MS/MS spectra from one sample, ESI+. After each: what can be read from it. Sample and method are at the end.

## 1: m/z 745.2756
55.055/29.3 C4H7+|67.055/37.0 C5H7+
73.029/22.7 C3H5O2+|79.054/90.5 C6H7+
81.034/100.0 C5H5O+|81.070/64.9 C6H9+
83.049/68.0 C5H7O+|87.044/37.6 C4H7O2+
89.060/99.7 C4H9O2+|91.054/57.6 C7H7+
93.070/54.6 C7H9+|95.049/45.2 C6H7O+
95.086/44.3 C7H11+|97.065/25.0 C6H9O+
105.070/54.4 C8H9+|107.049/32.3 C7H7O+
107.086/24.5 C8H11+|117.070/32.5 C9H9+
119.086/26.2 C9H11+|129.070/28.8 C10H9+
131.086/39.6 C10H11+|133.086/62.8
133.101/23.0|157.101/23.9 C12H13+
169.101/25.0 C13H13+|269.211/95.8 C16H29O3+
270.214/22.8|565.304/80.1
What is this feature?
Best formula C30H48O21 as [M+H]+; not identified further. RT 349 s.

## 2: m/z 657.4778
57.034/11.9 C3H5O+|59.050/100.0 C3H7O+
79.054/2.9|81.034/3.2
81.070/3.0|83.049/2.8
87.044/2.3|89.060/4.8 C4H9O2+ (*COC(C)CO)
93.070/2.0|99.081/2.5
115.075/6.2 C6H11O2+|117.091/27.3 C6H13O2+
131.086/2.1|133.086/2.0
175.133/7.7 C9H19O3+|253.216/3.0
447.347/3.0
Annotation?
[M+H]+ of C33H68O12: PPG (11), CC(O)COC(C)COC(C)COC(C)COC(C)COC(C)COC(C)COC(C)COC(C)COC(C)COC(C)CO. Class: Organooxygen compounds. (p = 0.90). RT 335 s.
Chance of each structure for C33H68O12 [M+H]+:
  PPG (11), CC(O)COC(C)COC(C)COC(C)COC(C)COC(C)COC(C)COC(C)COC(C)COC(C)COC(C)CO (90%)
  none of these (10%)

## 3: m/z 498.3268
57.070/2.8|73.029/10.3 C3H5O2+
81.070/2.1|89.060/2.5
91.054/2.4|95.086/2.3
105.070/3.0|119.086/5.8 C9H11+
133.101/3.7|171.138/100.0 C10H19O2+
172.141/5.1|175.148/10.7 C13H19+
176.152/3.4|437.212/3.4
438.216/2.1
Best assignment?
Ion C23H48NO10+, likely [M+NH4]+ of C23H44O10; structure open. Class: Carboxylic acids and derivatives. (p = 0.99). RT 348 s.
Chance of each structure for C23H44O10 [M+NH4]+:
  CCCCCCCC(=O)OCCOCCOCCOCCOCCOCCOCC(=O)OC (18%)
  CCCCCCCC(=O)OCCOCCOCCOCCOCCOCCOCCC(=O)O (11%)
  CCCCC(CC)C(=O)OCCOCCOCCOCCOCCOCCOCCC(=O)O (10%)
  none of these (61%)

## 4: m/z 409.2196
57.070/4.6 C4H9+|71.086/6.3 C5H11+
81.070/7.9 C6H9+|83.049/4.8 C5H7O+
89.060/15.7 C4H9O2+|93.070/6.1 C7H9+
95.085/7.7 C7H11+|105.070/4.6 C8H9+
107.085/6.8 C8H11+|109.101/4.8 C8H13+
119.085/7.1 C9H11+|121.101/4.3 C9H13+
123.117/2.8|133.101/8.3
147.116/2.6|149.133/9.5 C11H17+
171.138/18.6 C10H19O2+|189.163/10.4 C14H21+
199.169/17.9 C12H23O2+|207.174/15.1 C14H23O+
229.157/2.6|267.196/5.4 C16H27O3+ loss of C4H7NaO4
289.177/42.2 C16H26NaO3+ loss of C4H8O4|290.180/2.8
349.199/90.8 C18H30NaO5+ loss of C2H4O2|350.201/5.8
405.162/4.8|409.220/100.0 C20H34NaO7+ (precursor)
Which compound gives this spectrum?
Ion C20H34NaO7+, likely [M+Na]+ of C20H34O7; structure open. (p = 0.98). RT 357 s.

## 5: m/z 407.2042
67.054/3.2|69.070/3.4 C5H9+
79.054/4.3 C6H7+|81.070/10.8 C6H9+
89.060/8.2 C4H9O2+|93.070/10.1 C7H9+
95.085/4.7 C7H11+|105.070/4.0 C8H9+
107.086/12.6 C8H11+|119.085/2.7
121.101/13.2 C9H13+|131.085/4.3 C10H11+
133.101/3.1|145.101/4.4 C11H13+
147.117/13.6 C11H15+|149.096/2.8
149.133/18.3 C11H17+|161.132/3.5 C12H17+
171.138/9.9 C10H19O2+|187.148/4.8 C14H19+
205.159/4.6 C14H21O+|227.141/7.3 C14H20NaO+ loss of C6H12O6
265.179/4.5|287.162/34.9 C16H24NaO3+ loss of C4H8O4
313.235/10.7|347.183/81.4 C18H28NaO5+ loss of C2H4O2
348.185/3.2|407.204/100.0 C20H32NaO7+ (precursor)
Which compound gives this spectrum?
Ion C20H32NaO7+, likely [M+Na]+ of C20H32O7; structure open. (p = 0.98). RT 326 s.
Chance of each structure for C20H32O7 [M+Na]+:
  CC(=O)OC1CC2(C)C(OC(C)=O)C(C)(O)CCC2C(C)(C)C1OC(C)=O (10%)
  none of these (90%)

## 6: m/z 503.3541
73.029/1.7 C3H5O2+|73.065/0.6
81.070/0.6|87.044/4.4 C4H7O2+
89.060/28.3 C4H9O2+|95.086/0.6
102.068/0.6|131.070/0.7
133.086/12.5|177.112/3.5
275.111/1.8 C10H20NaO7+|276.114/0.6
447.352/0.7|503.357/100.0 C25H52NaO8+ (precursor)
What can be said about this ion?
Ion C25H52NaO8+, likely [M+Na]+ of C25H52O8; structure open. Class: Organooxygen compounds. This ion alone may not settle the call. (p = 0.90). RT 404 s.

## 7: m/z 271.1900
67.055/17.6 C5H7+|69.070/2.3
81.070/32.0 C6H9+ loss of C9H18O4|83.086/2.4
95.086/100.0 C7H11+ loss of C8H16O4|96.089/4.5
109.101/30.4 C8H13+ loss of C7H14O4|151.148/28.3 C11H19+ loss of C4H8O4
Annotation?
Ion C15H27O4+, likely [M+H]+ of C15H26O4; structure open. (p = 0.90). RT 373 s.

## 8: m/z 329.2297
55.055/0.7|57.070/0.6
67.055/6.4 C5H7+|69.070/2.9 C5H9+
71.049/2.3 C4H7O+|79.054/6.4 C6H7+
81.070/10.7 C6H9+|83.086/2.0 C6H11+
85.065/0.6|89.060/2.6 C4H9O2+
91.054/0.8 C7H7+|93.070/16.1 C7H9+
95.086/7.0 C7H11+|99.044/1.9 C5H7O2+
105.070/0.6|107.086/13.1 C8H11+
108.089/0.9|109.101/3.0 C8H13+
121.101/7.2 C9H13+|123.117/1.7 C9H15+
133.086/0.5|135.117/0.8 C10H15+ loss of C6H19NaO5
147.117/0.6|148.121/0.6
149.133/18.6 C11H17+ loss of C5H17NaO5|150.136/1.8
167.144/0.5|329.230/100.0 C16H34NaO5+ (precursor)
What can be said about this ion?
Ion C16H34NaO5+, likely [M+Na]+ of C16H34O5; structure open. Class: Organooxygen compounds. This ion alone may not settle the call. (p = 0.92). RT 328 s.

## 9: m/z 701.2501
67.054/9.6 C5H7+|79.054/19.0 C6H7+
81.034/21.4 C5H5O+|81.070/12.3 C6H9+
83.049/17.1 C5H7O+|87.044/9.0 C4H7O2+
89.060/31.2 C4H9O2+|91.054/15.2 C7H7+
93.070/13.4 C7H9+|95.049/34.4 C6H7O+
95.086/16.4 C7H11+|105.070/14.3 C8H9+
107.086/9.7 C8H11+|117.070/11.6 C9H9+
119.086/9.8 C9H11+|129.070/12.2 C10H9+
131.086/15.1 C10H11+|133.086/13.5
169.101/9.8 C13H13+|171.138/13.9 C10H19O2+
205.016/13.4 C7H9O5S+|249.042/15.1 C9H13O6S+
269.211/32.4 C16H29O3+|270.215/9.4
281.190/22.5 C20H25O+|477.250/10.5
521.277/100.0 C25H45O9S+ loss of C4H4O6S|522.282/12.5
What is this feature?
Ion C29H49O15S2+; neutral C29H48O15S2, RDBE 6; structure open. RT 346 s.

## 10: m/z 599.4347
57.034/11.0 C3H5O+|59.050/100.0 C3H7O+
79.054/3.5|81.034/3.7
81.070/2.5|83.049/2.6
89.060/3.7|97.065/2.2
99.080/2.2 C6H11O+|115.075/5.8 C6H11O2+
117.091/28.4 C6H13O2+|175.133/6.5 C9H19O3+
447.348/3.1
Annotation?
Neutral formula C30H62O11 ([M+H]+); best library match PPG (10), SMILES CC(O)COC(C)COC(C)COC(C)COC(C)COC(C)COC(C)COC(C)COC(C)COC(C)CO. Belongs to Organic oxygen compounds > Organooxygen compounds. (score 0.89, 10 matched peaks). RT 314 s.

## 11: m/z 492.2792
55.055/3.5 C4H7+|67.055/9.6 C5H7+
69.070/5.4 C5H9+|71.049/4.9 C4H7O+
79.054/11.7 C6H7+|81.070/22.7 C6H9+
85.065/3.0 C5H9O+|89.060/3.6
91.054/22.3 C7H7+|93.070/24.8 C7H9+
95.086/21.4 C7H11+|105.070/28.7 C8H9+
107.086/15.4 C8H11+|109.101/7.8 C8H13+
119.086/51.1 C9H11+|121.101/12.5 C9H13+
133.101/45.2|134.104/3.9
135.117/2.9 C10H15+|147.117/26.6 C11H15+
159.117/3.1 C12H15+|175.148/100.0 C13H19+
176.152/10.9|216.183/3.8
235.169/22.4|295.190/10.7
355.209/5.1|433.221/3.8
Best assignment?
Level 3: related to the [M+NH4]+ ion of a known compound, CC(=CCC(COC1OC(CO)C(O)C(O)C1O)C(C)C(=O)O)CC1CC(C)C(=O)O1, with +C2H4 (+28.0313 Da). Formula C23H38O10, [M+NH4]+. The scaffold is a hypothesis. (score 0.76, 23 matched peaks). RT 342 s.

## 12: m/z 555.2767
57.070/25.6 C4H9+|67.055/16.6 C5H7+
69.034/50.9 C4H5O+|71.050/15.8 C4H7O+
73.029/24.5 C3H5O2+|79.055/16.6 C6H7+
81.070/26.0 C6H9+|87.044/23.8 C4H7O2+
89.060/100.0 C4H9O2+|91.054/18.8 C7H7+
93.070/35.0 C7H9+|95.086/25.6 C7H11+
105.070/17.7 C8H9+|107.086/14.6 C8H11+
113.060/13.6 C6H9O2+|117.070/24.3 C9H9+
119.086/17.9 C9H11+|121.102/17.0 C9H13+
131.086/25.9 C10H11+|133.086/37.2
133.101/32.8|159.117/29.1 C12H15+
177.128/34.2 C12H17O+|199.169/14.2 C12H23O2+
227.201/51.0 C14H27O2+|281.249/19.1 C18H33O2+
495.257/23.7 C24H40NaO9+ loss of C2H4O2|555.274/48.7 C26H44NaO11+ (precursor)
Best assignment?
The ion is C26H44NaO11+. This ion alone may not settle the call. (p = 0.94). RT 373 s.

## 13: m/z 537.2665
57.070/17.1 C4H9+|71.086/12.5 C5H11+
73.029/16.6 C3H5O2+|73.065/7.7 C4H9O+
79.054/8.4 C6H7+|80.055/8.9
81.070/10.2 C6H9+|85.102/13.2 C6H13+
87.044/20.7 C4H7O2+|89.060/100.0 C4H9O2+
93.070/8.9 C7H9+|95.086/9.1 C7H11+
102.068/12.4|105.070/7.9 C8H9+
107.086/8.3 C8H11+|113.060/12.5 C6H9O2+
117.091/6.8 C6H13O2+|119.085/7.7 C9H11+
133.086/38.2|133.101/6.9
135.117/7.0 C10H15+|147.117/6.9 C11H15+
177.112/13.5|357.201/15.2
417.224/22.5 C22H34NaO6+ loss of C4H8O4|447.346/7.3
477.246/18.5 C24H38NaO8+ loss of C2H4O2|537.266/63.9 C26H42NaO10+ (precursor)
Identity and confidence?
Ion C26H42NaO10+, likely [M+Na]+ of C26H42O10; structure open. (p = 0.95). RT 372 s.

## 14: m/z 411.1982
67.055/9.4 C5H7+|71.050/4.4 C4H7O+
79.054/12.4 C6H7+|81.070/19.6 C6H9+
83.086/4.7 C6H11+|85.065/6.0 C5H9O+
89.060/4.7 C4H9O2+|91.054/5.4 C7H7+
93.070/33.1 C7H9+|95.086/11.2 C7H11+
105.070/5.1 C8H9+|107.086/31.4 C8H11+
119.086/5.2 C9H11+|121.101/20.0 C9H13+
131.086/5.7 C10H11+|133.101/5.5
149.133/55.8 C11H17+|173.133/7.0 C13H17+
209.153/4.3 C13H21O2+|231.136/7.3 C13H20NaO2+ loss of C6H12O6
231.174/5.6 C16H23O+ loss of C3H9NaO7|291.157/26.5 C15H24NaO4+ loss of C4H8O4
291.193/5.3 C16H28NaO3+ loss of C3H4O5|350.203/8.3
351.178/76.0 C17H28NaO6+ loss of C2H4O2|351.214/6.8
352.181/5.6|411.197/100.0 C19H32NaO8+ (precursor)
Annotation?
Ion C19H32NaO8+, likely [M+Na]+ of C19H32O8; structure open. Class: Carboxylic acids and derivatives. (p = 0.97). RT 330 s.

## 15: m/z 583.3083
67.055/23.0 C5H7+|71.050/28.0 C4H7O+
79.054/32.5 C6H7+|81.034/25.2 C5H5O+
81.070/35.0 C6H9+|83.049/16.1 C5H7O+
87.044/15.6 C4H7O2+|89.060/44.3 C4H9O2+
91.054/26.4 C7H7+|93.070/34.3 C7H9+
95.049/24.4 C6H7O+|95.085/28.8 C7H11+
97.065/20.5 C6H9O+|101.060/100.0 C5H9O2+
105.070/28.5 C8H9+|107.086/20.1 C8H11+
119.086/16.8 C9H11+|121.101/15.8 C9H13+
131.085/26.6 C10H11+|133.086/22.8
133.101/21.8|145.101/24.8 C11H13+
159.117/17.8 C12H15+|269.212/24.4 C16H29O3+
403.244/15.6|463.268/17.6 C26H39O7+ loss of C4H8O4
523.292/19.8 C28H43O9+ loss of C2H4O2|583.309/46.6 C30H47O11+ (precursor)
Annotation?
Best formula C30H46O11 as [M+H]+; not identified further. RT 345 s.

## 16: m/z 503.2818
67.055/0.6 C5H7+|79.054/1.3 C6H7+
81.070/0.7 C6H9+|87.044/1.4 C4H7O2+
89.060/11.6 C4H9O2+|91.054/1.3 C7H7+
93.070/0.7 C7H9+|95.086/2.0 C7H11+
105.070/0.6 C8H9+|107.086/1.2 C8H11+
119.086/0.6 C9H11+|131.086/1.3 C10H11+
133.086/5.0|133.101/1.3
135.117/0.6 C10H15+|145.101/1.5 C11H13+
147.117/1.6 C11H15+|159.117/0.7 C12H15+
169.102/0.5 C13H13+|177.112/1.7
187.148/1.9 C14H19+|229.159/0.6 C16H21O+
247.169/3.0 C16H23O2+|266.283/0.5
359.168/0.7 C15H28NaO8+ loss of C8H16O2|457.279/0.8 C22H42NaO8+ loss of CH2O2
503.283/100.0 C23H44NaO10+ (precursor)
Which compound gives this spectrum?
Ion C23H44NaO10+, likely [M+Na]+ of C23H44O10; structure open. Class: Carboxylic acids and derivatives. This ion alone may not settle the call. (p = 0.92). RT 349 s.

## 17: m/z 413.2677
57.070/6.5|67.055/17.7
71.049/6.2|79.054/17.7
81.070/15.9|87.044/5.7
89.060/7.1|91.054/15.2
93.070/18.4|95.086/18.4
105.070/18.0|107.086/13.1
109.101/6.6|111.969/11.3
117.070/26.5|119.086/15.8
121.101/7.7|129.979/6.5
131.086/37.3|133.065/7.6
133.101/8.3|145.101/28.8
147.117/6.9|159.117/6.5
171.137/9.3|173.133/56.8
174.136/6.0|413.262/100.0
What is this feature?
Unknown. RT 326 s.

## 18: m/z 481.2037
73.029/9.5 C3H5O2+|79.054/20.5 C6H7+
81.034/11.5 C5H5O+|81.070/26.6 C6H9+
83.050/21.7 C5H7O+|87.044/9.4 C4H7O2+
89.060/61.8 C4H9O2+|91.054/10.8 C7H7+
93.070/21.3 C7H9+|95.049/10.8 C6H7O+
95.086/10.7 C7H11+|105.070/26.8 C8H9+
107.086/10.4 C8H11+|117.070/20.3 C9H9+
119.086/10.3 C9H11+|131.085/11.8 C10H11+
133.086/26.5|145.102/8.2 C11H13+
159.117/25.8 C12H15+|183.117/8.3 C14H15+
219.138/11.5 C14H19O2+|225.186/28.4 C14H25O2+
241.180/21.3 C14H25O3+|242.183/30.4
301.143/23.5 C16H22NaO4+ loss of C6H12O6|361.163/33.0
421.183/67.5 C20H30NaO8+ loss of C2H4O2|481.204/100.0 C22H34NaO10+ (precursor)
Identity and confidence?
Ion C22H34NaO10+, likely [M+Na]+ of C22H34O10; structure open. (p = 0.93). RT 298 s.

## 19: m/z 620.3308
57.070/31.3 C4H9+|71.086/39.2 C5H11+
73.029/3.4|73.065/10.3 C4H9O+
83.086/4.1 C6H11+|85.101/41.5 C6H13+
89.060/100.0 C4H9O2+|99.008/3.5
99.044/15.1 C5H7O2+|99.117/4.8 C7H15+
117.091/6.6 C6H13O2+|133.086/32.4
135.011/4.3 C4H7O3S+|141.164/3.8
143.034/83.1 C6H7O4+|145.050/64.4 C6H9O4+
177.112/10.9|179.001/4.4 C5H7O5S+
185.190/4.8 C12H25O+|206.996/20.0 C6H7O6S+
225.007/61.4 C6H9O7S+|229.216/10.6 C14H29O2+
239.149/5.7 C10H23O6+|251.022/4.0 C8H11O7S+
273.242/4.2 C16H33O3+|283.174/7.0 C12H27O7+
423.332/6.1 C22H47O7+ loss of C4H7NO6S|447.346/3.3
What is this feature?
Ion C26H54NO13S+, likely [M+NH4]+ of C26H50O13S; structure open. Class: Fatty Acyls. (p = 0.96). RT 343 s.
Chance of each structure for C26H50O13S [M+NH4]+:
  CCCCCCCCCCOCCOCCOCCOCCOCCOCCOC(=O)C(CC(=O)O)S(=O)(=O)O (in silico) (6%)
  CCCCCCCCCCOCCOCCOCCOCCOCCOCCOC(=O)CC(C(=O)O)S(=O)(=O)O (in silico) (5%)
  none of these (89%)

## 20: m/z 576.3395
79.054/24.3 C6H7+|81.070/31.0 C6H9+
85.065/26.0 C5H9O+|89.060/32.9 C4H9O2+
91.054/20.0 C7H7+|93.070/31.3 C7H9+
95.086/36.4 C7H11+|105.070/30.3 C8H9+
107.086/26.1 C8H11+|117.070/20.1 C9H9+
119.086/42.2 C9H11+|121.101/30.2 C9H13+
131.086/35.0 C10H11+|133.101/44.2
145.101/51.5 C11H13+|147.117/28.8 C11H15+
157.101/19.9 C12H13+|159.117/44.9 C12H15+
161.132/21.2 C12H17+|171.117/29.4 C13H15+
173.133/24.0 C13H17+|185.133/50.6 C14H17+
199.148/29.9 C15H19+|201.164/100.0 C15H21+
241.195/66.4 C18H25+|259.206/69.7 C18H27O+
319.227/37.9 C20H31O3+|379.249/24.5 C22H35O5+ loss of C6H15NO6
Annotation?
Ion C28H50NO11+, likely [M+NH4]+ of C28H46O11; structure open. (p = 0.81). RT 352 s.

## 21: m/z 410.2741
57.070/2.9|62.982/2.5
67.055/2.4|71.049/3.2
73.029/2.8|81.070/2.7
93.070/3.0|95.049/2.0
95.086/3.7|107.085/2.6
109.101/2.4|133.101/3.0
147.117/2.5|149.132/3.9
171.138/100.0 C10H19O2+|172.142/4.1
173.132/2.7|189.165/2.7
231.174/2.1|289.177/7.8
290.182/2.3|349.199/11.8
350.202/4.8|367.153/4.8
What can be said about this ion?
Ion C19H40NO8+, likely [M+NH4]+ of C19H36O8; structure open. Class: Carboxylic acids and derivatives. (p = 0.97). RT 351 s.
Chance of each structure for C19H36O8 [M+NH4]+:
  CCCCCCCC(=O)OCCOCCOCCOCCOCC(=O)OC (5%)
  CCCCCCCC(=O)OCCOCCOCCOCCOCCC(=O)O (4%)
  CCCCC(CC)C(=O)OCCOCCOCCOCCOCCC(=O)O (3%)
  none of these (88%)

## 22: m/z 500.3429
67.055/4.4 C5H7+|73.029/4.3 C3H5O2+
79.054/5.3 C6H7+|81.034/4.4 C5H5O+
81.070/6.7 C6H9+|83.049/5.5 C5H7O+
87.044/4.5 C4H7O2+|89.060/23.1 C4H9O2+
91.054/2.2|93.070/3.8
95.049/7.0 C6H7O+|95.086/5.5 C7H11+
105.070/4.2 C8H9+|107.086/4.2 C8H11+
117.070/2.1|119.086/5.5 C9H11+
131.086/3.9|133.086/15.4
133.101/2.2|157.122/100.0 C9H17O2+
158.126/3.7|171.138/4.9 C10H19O2+
177.114/2.8|226.188/4.4
Best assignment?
Ion C23H50NO10+, likely [M+NH4]+ of C23H46O10; structure open. (p = 0.98). RT 293 s.
Chance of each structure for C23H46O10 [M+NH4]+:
  CCCCCCC(=O)OCCOCCOCCOCCOCCOCCOCCOCCO (43%)
  none of these (57%)

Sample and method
Sample origin: Homo sapiens
Instrument: Q Exactive
This injection: material: feces; extract: 90% ethanol; method: C18 RP-UHPLC Q Exactive positive; swab type: S1
Title: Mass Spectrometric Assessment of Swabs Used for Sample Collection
Tags: Swab, metabolomics, GNPS, feces
Repository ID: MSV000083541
